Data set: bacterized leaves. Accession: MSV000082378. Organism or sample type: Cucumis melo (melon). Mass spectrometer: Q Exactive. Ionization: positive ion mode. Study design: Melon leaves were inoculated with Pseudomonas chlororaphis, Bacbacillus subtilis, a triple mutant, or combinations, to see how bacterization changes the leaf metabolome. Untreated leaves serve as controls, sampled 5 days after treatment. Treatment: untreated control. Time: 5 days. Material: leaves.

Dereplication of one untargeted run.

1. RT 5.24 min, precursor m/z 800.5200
79.0544[4]  81.0702[4]  86.0966[41] [C5H12N+]  93.0700[12] [C7H9+]  95.0856[7] [C7H11+]  121.1008[4] [C9H13+]  146.9817[100] [C2H5NaO4P+]  184.0737[10]  595.4704[11]  617.4536[61]  741.4454[32] [C41H67NaO8P+]  800.5166[23] [C44H76NNaO8P+ precursor]
Interpretation: C44H76NNaO8P+; most likely C44H76NO8P as [M+Na]+. No structure assigned. Likely class: Glycerophospholipids. Estimated probability 0.95.

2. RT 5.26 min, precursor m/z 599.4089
81.0700[21] [C6H9+]  93.0699[31] [C7H9+]  95.0855[23] [C7H11+]  105.0700[30] [C8H9+]  107.0856[42] [C8H11+]  109.1012[22] [C8H13+]  119.0857[33] [C9H11+]  121.1012[38] [C9H13+]  131.0855[26] [C10H11+]  133.1011[32] [C10H13+]  145.1012[40] [C11H13+]  147.0806[20] [C10H11O+]  157.1013[34] [C12H13+]  159.1169[29] [C12H15+]  165.0910[43] [C10H13O2+]  167.1068[29] [C10H15O2+]  169.1011[22] [C13H13+]  171.1169[28] [C13H15+]  197.1323[23] [C15H17+]  221.1534[65] [C14H21O2+]  507.3472[100] [C33H47O4+]  599.4095[87] [C40H55O4+ precursor]
Interpretation: Ion formula C40H55O4+; adduct and structure open. Likely class: Prenol lipids. Estimated probability 0.99.

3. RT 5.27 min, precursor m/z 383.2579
93.0699[77] [C7H9+]  95.0856[45] [C7H11+]  105.0699[62] [C8H9+]  107.0856[47] [C8H11+]  109.0648[31] [C7H9O+]  109.1013[29] [C8H13+]  119.0855[67] [C9H11+]  121.1012[47] [C9H13+]  123.0805[32] [C8H11O+]  133.1011[46] [C10H13+]  143.0856[39] [C11H11+]  145.1012[55] [C11H13+]  147.0804[36] [C10H11O+]  151.0755[58] [C9H11O2+]  157.1013[67] [C12H13+]  161.0961[33] [C11H13O+]  165.0911[67] [C10H13O2+]  175.1118[30] [C12H15O+]  185.1326[34] [C14H17+]  203.1433[50] [C14H19O+]  221.1538[100] [C14H21O2+]  383.2585[57] [C25H35O3+ precursor]
Interpretation: Ion formula C25H35O3+; adduct and structure open. Estimated probability 1.00.

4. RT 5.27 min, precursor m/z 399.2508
83.0857[23] [C6H11+]  98.9842[19] [H4O4P+]  101.0961[38] [C6H13O+]  119.0859[4]  125.0001[8] [C2H6O4P+]  143.0105[13] [C2H8O5P+]  199.0729[100] [C6H16O5P+]  299.1613[34] [C12H28O6P+]  399.2463[6] [C18H40O7P+ precursor]
Interpretation: Putatively Tri(butoxyethyl)phosphate (C18H39O7P, [M+H]+): CCCCOCCOP(=O)(OCCOCCCC)OCCOCCCC

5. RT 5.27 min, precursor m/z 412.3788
81.0700[3]  84.0810[3] [C5H10N+]  85.0649[6] [C5H9O+]  102.0914[17] [C5H12NO+]  123.1169[4] [C9H15+]  255.2318[60] [C16H31O2+]  272.2585[12] [C16H34NO2+]  312.2893[81] [C19H38NO2+]  412.3787[100] [C25H50NO3+ precursor]
Interpretation: C25H50NO3+; most likely C25H49NO3 as [M+H]+. No structure assigned. Likely class: Fatty Acyls. Estimated probability 0.90.
Possible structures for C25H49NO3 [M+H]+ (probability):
  CCCCCCCCCCCCCC(=O)OCCN1C(C)(C)CC(O)CC1(C)C (in silico): 0.18
  not listed: 0.82

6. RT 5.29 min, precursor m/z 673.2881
239.1173[7] [C15H15N2O+]  253.1335[39] [C16H17N2O+]  389.1727[10] [C23H23N3O3+•]  400.1663[16] [C24H22N3O3+]  404.1972[58] [C24H26N3O3+]  432.1929[10] [C25H26N3O4+]  460.1883[8]  492.2133[33] [C27H30N3O6+]  503.2080[7] [C30H31O7+]  507.2042[10]  521.2191[12]  531.2043[8]  539.2307[10]  549.2133[30] [C31H33O9+]  553.2449[10]  563.2264[9]  581.2388[28] [C33H33N4O6+]  591.2231[6] [C34H31N4O6+]  613.2657[37] [C34H37N4O7+]  623.2509[10] [C35H35N4O7+]  641.2610[100] [C35H37N4O8+]  673.2864[9] [C36H41N4O9+ precursor]
Interpretation: C36H41N4O9+; most likely C36H40N4O9 as [M+H]+. No structure assigned. Estimated probability 0.98.

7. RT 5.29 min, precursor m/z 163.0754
105.0335[100] [C7H5O+]  163.0755[24] [C10H11O2+ precursor]
Interpretation: C10H11O2+; most likely C10H10O2 as [M+H]+. No structure assigned. Estimated probability 0.97.
Possible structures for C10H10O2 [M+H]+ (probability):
  Allyl benzoate, C=CCOC(=O)c1ccccc1: 0.37
  Benzoylacetone, CC(=O)CC(=O)c1ccccc1: 0.25
  1-(7-methoxycyclohepta-1,3,4,6-tetraen-1-yl)ethanone, COC1=CC=C=CC=C1C(C)=O: 0.12
  not listed: 0.26

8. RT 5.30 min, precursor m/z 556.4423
81.0700[11] [C6H9+]  89.0598[16] [C4H9O2+]  101.0237[3]  101.0962[3]  102.0914[26]  115.1119[56] [C7H15O+]  117.0910[42] [C6H13O2+]  123.1167[17] [C9H15+]  133.0858[12] [C6H13O3+]  173.1537[100] [C10H21O2+]  175.1327[10] [C9H19O3+]  231.1955[12] [C13H27O3+]  255.2319[43] [C16H31O2+]  312.2892[86]  371.2298[3]  418.7791[3]
Interpretation: Ion formula C28H62NO9+; adduct and structure open. Estimated probability 0.99.

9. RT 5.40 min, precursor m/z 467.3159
81.0700[16] [C6H9+]  85.0649[36] [C5H9O+]  107.0856[21] [C8H11+]  109.0651[38] [C7H9O+]  119.0854[37] [C9H11+]  125.0596[45] [C7H9O2+]  125.0962[22] [C8H13O+]  131.0857[17] [C10H11+]  133.1012[25] [C10H13+]  135.1168[16] [C10H15+]  143.0858[16] [C11H11+]  145.1013[21] [C11H13+]  151.0756[15] [C9H11O2+]  151.1120[22] [C10H15O+]  157.1010[26] [C12H13+]  159.1171[17] [C12H15+]  163.1118[74] [C11H15O+]  181.1224[98] [C11H17O2+]  197.1326[18] [C15H17+]  393.2791[24] [C27H37O2+]  435.2887[35] [C29H39O3+]  467.3158[100] [C30H43O4+ precursor]
Interpretation: Ion formula C30H43O4+; adduct and structure open. Estimated probability 0.99.

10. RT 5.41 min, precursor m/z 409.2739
81.0701[30] [C6H9+]  93.0699[44] [C7H9+]  95.0491[40] [C6H7O+]  95.0856[32] [C7H11+]  105.0699[61] [C8H9+]  107.0855[33] [C8H11+]  109.1012[74] [C8H13+]  119.0855[47] [C9H11+]  121.0648[23] [C8H9O+]  121.1010[19] [C9H13+]  131.0856[20] [C10H11+]  133.1010[29] [C10H13+]  145.1012[49] [C11H13+]  147.0805[32] [C10H11O+]  147.1167[26] [C11H15+]  151.0754[26] [C9H11O2+]  157.1012[30] [C12H13+]  159.1168[26] [C12H15+]  165.0911[84] [C10H13O2+]  203.1432[27] [C14H19O+]  221.1537[100] [C14H21O2+]  409.2740[31] [C27H37O3+ precursor]
Interpretation: Ion formula C27H37O3+; adduct and structure open. Likely class: Prenol lipids. Estimated probability 0.99.

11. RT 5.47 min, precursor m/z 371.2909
95.0856[6] [C7H11+]  109.1012[9] [C8H13+]  119.0855[4] [C9H11+]  121.1012[6] [C9H13+]  136.1121[43] [C9H14N+]  137.0961[16] [C9H13O+]  155.1068[34] [C9H15O2+]  164.1072[27] [C10H14NO+]  182.1177[87] [C10H16NO2+]  200.1282[100] [C10H18NO3+]  242.1389[9] [C12H20NO4+]  312.2527[11] [C18H34NO3+]
Interpretation: Ion formula C20H39N2O4+; adduct and structure open. Likely class: Fatty Acyls. Estimated probability 1.00.

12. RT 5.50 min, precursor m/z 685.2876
81.0701[22] [C6H9+]  93.0701[17] [C7H9+]  95.0855[29] [C7H11+]  109.1014[18] [C8H13+]  239.1549[16] [C16H19N2+]  253.1342[26] [C16H17N2O+]  295.1438[27] [C18H19N2O2+]  297.1595[17] [C18H21N2O2+]  355.0932[24] [C18H15N2O6+]  525.1779[14] [C29H25N4O6+]  551.2271[25]  573.4879[85]  579.2275[14] [C35H33NO7+•]  580.2686[100] [C36H38NO6+]  593.2392[20] [C34H33N4O6+]  610.2396[14]  611.2516[25] [C34H35N4O7+]  625.2656[83] [C35H37N4O7+]  635.2532[23]  653.2621[26] [C36H37N4O8+]  667.2775[26] [C37H39N4O8+]  685.2875[15] [C37H41N4O9+ precursor]
Interpretation: C37H41N4O9+; most likely C37H40N4O9 as [M+H]+. No structure assigned. Likely class: Tetrapyrroles and derivatives. Estimated probability 0.92.

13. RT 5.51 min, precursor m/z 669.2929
202.0498[7] [C11H8NO3+]  234.0775[16]  308.2573[5]  435.2192[5] [C28H27N4O+]  507.2004[16]  521.2180[8]  533.8279[5]  550.2601[5] [C35H36NO5+]  559.2328[25]  561.2495[10]  563.2307[14]  564.2375[9] [C35H34NO6+]  564.3875[4]  577.2365[8]  587.2273[6]  605.2346[6]  609.2764[7]  611.6624[5]  619.2554[57] [C36H35N4O6+]  637.2642[75] [C36H37N4O7+]  651.2809[100] [C37H39N4O7+]  669.2886[20] [C37H41N4O8+ precursor]
Interpretation: C37H41N4O8+; most likely C37H40N4O8 as [M+H]+. No structure assigned. Likely class: Tetrapyrroles and derivatives. Estimated probability 0.94.
Possible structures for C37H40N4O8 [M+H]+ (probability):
  C=Cc1c(C)c2cc3nc(c4c5nc(cc6[nH]c(cc1[nH]2)c(C)c6CC)C(C)=C5C(=O)OC4(O)C(=O)OC)C(CCC(=O)OCCO)C3C: 0.10
  not listed: 0.90

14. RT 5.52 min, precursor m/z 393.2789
81.0701[52] [C6H9+]  93.0700[75] [C7H9+]  95.0491[53] [C6H7O+]  95.0856[56] [C7H11+]  105.0699[68] [C8H9+]  107.0855[62] [C8H11+]  109.1012[35] [C8H13+]  119.0856[100] [C9H11+]  121.1012[53] [C9H13+]  131.0856[41] [C10H11+]  133.1012[72] [C10H13+]  135.1168[29] [C10H15+]  143.0856[38] [C11H11+]  145.1012[91] [C11H13+]  147.1168[35] [C11H15+]  157.1013[73] [C12H13+]  159.1169[66] [C12H15+]  161.0963[32] [C11H13O+]  169.1013[27] [C13H13+]  171.1169[29] [C13H15+]  173.1325[39] [C13H17+]  175.1481[29] [C13H19+]
Interpretation: C27H37O2+; most likely C27H36O2 as [M+H]+. No structure assigned. Likely class: Prenol lipids. Estimated probability 0.75.
Possible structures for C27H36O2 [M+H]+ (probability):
  3-hydroxy-10'-apo-alpha-carotenal, CC(C=CC=O)=CC=CC=C(C)C=CC=C(C)C=CC1C(C)=CC(O)CC1(C)C: 0.37
  not listed: 0.63

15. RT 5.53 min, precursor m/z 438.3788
85.1013[16] [C6H13+]  89.0598[100]  133.0860[73]  151.0965[6] [C6H15O4+]  177.1126[14]  195.1228[6] [C8H19O5+]  239.1490[54] [C10H23O6+]  421.3527[15] [C23H49O6+]
Interpretation: C23H52NO6+; most likely C23H48O6 as [M+NH4]+. No structure assigned. Estimated probability 0.99.
Possible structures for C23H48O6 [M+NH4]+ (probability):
  2-[2-[2-[2-(2-tridecoxyethoxy)ethoxy]ethoxy]ethoxy]ethanol, CCCCCCCCCCCCCOCCOCCOCCOCCOCCO: 0.30
  not listed: 0.70

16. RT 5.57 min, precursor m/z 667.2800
351.2579[3]  414.1479[3]  415.1488[3]  428.1602[4] [C25H22N3O4+]  459.2190[3]  515.2088[22]  516.2119[3]  529.1909[3]  531.2388[14]  543.2025[11] [C32H31O8+]  547.2335[11]  561.2126[17] [C33H29N4O5+]  575.2299[87] [C34H31N4O5+]  579.2578[10]  603.2205[40]  635.2501[100] [C36H35N4O7+]
Interpretation: C37H39N4O8+; most likely C37H38N4O8 as [M+H]+. No structure assigned. Likely class: Tetrapyrroles and derivatives. Estimated probability 0.98.

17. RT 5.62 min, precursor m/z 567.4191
81.0702[37] [C6H9+]  91.0543[26] [C7H7+]  93.0699[46] [C7H9+]  95.0857[33] [C7H11+]  105.0701[77] [C8H9+]  107.0857[52] [C8H11+]  109.1012[37] [C8H13+]  119.0857[100] [C9H11+]  121.1011[68] [C9H13+]  131.0858[40] [C10H11+]  133.1011[63] [C10H13+]  135.1171[34] [C10H15+]  143.0859[28] [C11H11+]  145.1011[78] [C11H13+]  147.1166[38] [C11H15+]  157.1013[36] [C12H13+]  159.1169[47] [C12H15+]  171.1167[21] [C13H15+]  175.1487[31] [C13H19+]  183.1169[22] [C14H15+]  197.1328[27] [C15H17+]  209.1327[21] [C16H17+]
Interpretation: Ion formula C40H55O2+; adduct and structure open. Likely class: Prenol lipids. Estimated probability 1.00.

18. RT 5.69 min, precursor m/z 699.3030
507.2379[8]  515.2080[8] [C31H31O7+]  516.2143[8] [C29H30N3O6+]  521.2562[6] [C32H33N4O3+]  547.2375[3]  548.2404[6] [C30H34N3O7+]  565.2444[8]  575.2291[8] [C33H35O9+]  579.2591[9]  580.2682[100]  607.2507[10] [C32H37N3O9+•]  635.2509[41] [C36H35N4O7+]  667.2771[23] [C37H39N4O8+]
Interpretation: C38H43N4O9+; most likely C38H42N4O9 as [M+H]+. No structure assigned. Likely class: Tetrapyrroles and derivatives. Estimated probability 0.96.
Possible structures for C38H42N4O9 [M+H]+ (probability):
  COC(=O)CCC1=C(CC(=O)OC)c2cc3[nH]c(cc4nc(cc5[nH]c(cc1n2)c(CCC(=O)OC)c5CC(=O)OC)C(C)(C)C4=O)c(C)c3C: 0.10
  COC(=O)CCC1=C(CC(=O)OC)c2cc3[nH]c(cc4nc(cc5[nH]c(cc1n2)c(CCC(=O)OC)c5CC(=O)OC)C(=O)C4(C)C)c(C)c3C: 0.07
  not listed: 0.83

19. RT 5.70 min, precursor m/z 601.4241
81.0701[48] [C6H9+]  83.0857[89] [C6H11+]  93.0700[59] [C7H9+]  95.0856[60] [C7H11+]  105.0699[78] [C8H9+]  107.0856[96] [C8H11+]  109.1014[70] [C8H13+]  119.0855[100] [C9H11+]  121.1013[71] [C9H13+]  131.0857[37] [C10H11+]  133.1012[59] [C10H13+]  145.1011[88] [C11H13+]  147.1171[37] [C11H15+]  157.1013[58] [C12H13+]  159.1173[53] [C12H15+]  171.1169[52] [C13H15+]  173.1328[34] [C13H17+]  183.1170[34] [C14H15+]  185.1329[34] [C14H17+]  197.1319[37] [C15H17+]  209.1335[47] [C16H17+]  221.1539[52] [C14H21O2+]
Interpretation: Ion formula C40H57O4+; adduct and structure open. Estimated probability 0.98.

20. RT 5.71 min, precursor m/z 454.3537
125.1330[5] [C9H17+]  133.0858[7]  135.1169[22] [C10H15+]  163.1484[3]  177.1639[41] [C13H21+]  189.1639[18] [C14H21+]  259.2420[100] [C19H31+]  331.2631[8]
Interpretation: Ion formula C26H48NO5+; adduct and structure open. Likely class: Prenol lipids. Estimated probability 0.96.

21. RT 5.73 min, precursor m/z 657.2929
423.2208[19] [C29H29NO2+•]  461.2314[12] [C29H33O5+]  494.2613[14] [C35H32N3+]  495.2313[19] [C34H29N3O+•]  496.2481[12] [C32H34NO4+]  508.2464[31]  509.2571[21]  510.2656[31] [C33H36NO4+]  511.2724[27]  521.2543[14]  523.2343[6]  537.2506[64]  538.2581[17] [C34H36NO5+]  553.2802[16]  555.2620[10]  565.2451[5] [C33H33N4O5+]  581.2744[20] [C34H37N4O5+]  597.2716[45] [C34H37N4O6+]  598.2804[10]  613.3029[47] [C35H41N4O6+]  625.2661[100] [C35H37N4O7+]  657.2896[10] [C36H41N4O8+ precursor]
Interpretation: C36H41N4O8+; most likely C36H40N4O8 as [M+H]+. No structure assigned. Likely class: Tetrapyrroles and derivatives. Estimated probability 0.92.

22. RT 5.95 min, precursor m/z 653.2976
421.2389[6]  465.2289[37]  479.2448[8]  480.2523[8]  503.2437[50]  535.2707[53]  561.2504[4] [C34H33N4O4+]  579.2603[91] [C34H35N4O5+]  593.2743[4] [C35H37N4O5+]  594.2814[22]  621.2706[30] [C36H37N4O6+]  653.2973[100] [C37H41N4O7+ precursor]
Interpretation: C37H41N4O7+; most likely C37H40N4O7 as [M+H]+. No structure assigned. Likely class: Tetrapyrroles and derivatives. Estimated probability 0.96.
Possible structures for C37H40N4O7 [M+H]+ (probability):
  C=Cc1c(C)c2cc3nc(c4c5nc(cc6[nH]c(cc1[nH]2)c(C)c6CC)C(C)=C5C(=O)OC4(OC)C(=O)OC)C(CCC(=O)OC)C3C: 0.30
  C=Cc1c2[nH]c(c1C)C=C1N=C(C(=C(O)C(=O)OC)C3=NC(=CC4=NC(=C2)C(C)=C4CC)C(C)=C3C(=O)OC)C(CCC(=O)OC)C1C: 0.24
  CCC1=C(C=O)c2cc3[nH]c(cc4nc(c5c6[nH]c(cc1n2)c(C)c6C(=O)C5(OC)C(=O)OC)C(CCC(=O)OC)C4C)c(C)c3CC (in silico): 0.03
  not listed: 0.43

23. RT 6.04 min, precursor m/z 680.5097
81.0700[13] [C6H9+]  93.0701[4] [C7H9+]  95.0855[13] [C7H11+]  107.0857[6] [C8H11+]  109.1013[11] [C8H13+]  111.0440[14] [C6H7O2+]  121.1011[6] [C9H13+]  133.1010[5] [C10H13+]  135.1169[5] [C10H15+]  137.0599[88] [C8H9O2+]  149.0959[7] [C10H13O+]  175.1112[5] [C12H15O+]  184.0732[6]  203.1797[17] [C15H23+]  231.1740[21] [C16H23O+]  249.1855[19] [C16H25O2+]  277.1796[100] [C17H25O3+]  295.1899[28] [C17H27O4+]  337.2735[58] [C21H37O3+]  351.2162[23] [C20H31O5+]  613.4462[91] [C38H61O6+]  645.4708[16] [C39H65O7+]
Interpretation: C39H70NO8+; most likely C39H66O8 as [M+NH4]+. No structure assigned. Estimated probability 0.96.

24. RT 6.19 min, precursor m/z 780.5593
79.0545[4] [C6H7+]  81.0701[13] [C6H9+]  86.0966[13] [C5H12N+]  91.0540[4]  93.0699[9] [C7H9+]  95.0854[15] [C7H11+]  105.0699[3]  107.0856[7] [C8H11+]  109.1012[8] [C8H13+]  121.1013[3]  124.9999[7]  135.1169[8] [C10H15+]  147.1177[3]  184.0734[100] [C9H12O4+•]  323.2578[22] [C20H35O3+]  335.2574[14] [C21H35O3+]  337.2717[4]  583.4731[11] [C38H63O4+]
Interpretation: Level 4: C44H78NO10+.

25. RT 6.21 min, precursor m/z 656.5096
81.0701[10] [C6H9+]  85.1015[6] [C6H13+]  95.0858[12] [C7H11+]  109.1009[6] [C8H13+]  111.0437[12] [C6H7O2+]  121.1017[6] [C9H13+]  135.1169[6] [C10H15+]  137.0598[84] [C8H9O2+]  147.1170[3]  149.0965[3]  161.0963[7] [C11H13O+]  175.1118[6] [C12H15O+]  203.1796[15] [C15H23+]  213.1642[7] [C16H21+]  231.1745[23] [C16H23O+]  249.1846[19] [C16H25O2+]  277.1798[100] [C17H25O3+]  295.1901[34] [C17H27O4+]  313.2736[54] [C19H37O3+]  351.2186[16] [C23H29NO2+•]  589.4468[65] [C36H61O6+]  621.4736[9] [C37H65O7+]
Interpretation: C37H70NO8+; most likely C37H66O8 as [M+NH4]+. No structure assigned. Estimated probability 0.99.
